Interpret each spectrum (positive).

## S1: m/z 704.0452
644.013[100%] 645.020[28%] 646.015[11%]
84.081[8%](C5H10N+) 132.984[6%] 86.096[5%](C5H12N+)
579.711[4%] 612.865[4%] 403.977[4%]
540.893[3%] 377.918[3%]
Call: Level 4: C19H21ClF3N3O20 | [M+H]+. Retention 1.0 min.

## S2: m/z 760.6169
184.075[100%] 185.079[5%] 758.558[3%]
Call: [M+H]+ of PC O-35:1, C43H86NO7P. Confidence 0.92. Retention 6.2 min.

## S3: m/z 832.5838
184.075[100%] 832.575[97%](C46H84NNaO8P+ (precursor)) 773.509[37%](C43H75NaO8P+ (loss of C3H9N))
649.516[34%] 627.538[24%] 650.508[17%]
508.666[11%] 544.647[11%] 184.139[10%]
285.853[10%] 341.310[9%] 378.131[9%]
185.072[8%] 361.167[8%] 561.513[8%]
236.923[8%] 299.061[8%] 403.730[8%]
473.090[8%] 239.111[7%] 286.219[7%](C19H28NO+)
498.935[7%] 620.529[7%] 622.264[7%]
653.545[7%] 796.032[7%] 190.921[7%]
392.810[7%] 548.310[7%](C28H48NNaO6P+) 651.533[7%]
772.527[7%](C43H76NNaO7P+ (loss of C3H8O)) 212.101[7%] 362.754[7%]
525.398[7%] 770.480[7%] 810.417[7%]
Call: Composition C46H84NNaO8P+; not identified further. Likely class: Glycerophospholipids. This ion alone may not settle the call. Confidence 0.98. Retention 6.0 min.

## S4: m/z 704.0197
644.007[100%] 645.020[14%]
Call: Level 4: C18H21F2NO24P+. Retention 1.0 min.

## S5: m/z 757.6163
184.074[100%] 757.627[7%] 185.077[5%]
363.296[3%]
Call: C43H86N2O6P+; most likely C43H85N2O6P as [M+H]+. No structure assigned. Likely class: Sphingolipids. Confidence 0.93. Retention 5.4 min.

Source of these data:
Organism: Homo sapiens
Instrument: maXis
Preparation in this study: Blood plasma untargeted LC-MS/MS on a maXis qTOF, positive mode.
Clinical group: before antibiotics
Method: LC-MS/MS positive mode maXis
Treatment: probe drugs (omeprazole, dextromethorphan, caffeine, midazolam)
Time: 240 min after dosing
Material: blood plasma
Title: INN - Drug Metabolism Blood
Tags: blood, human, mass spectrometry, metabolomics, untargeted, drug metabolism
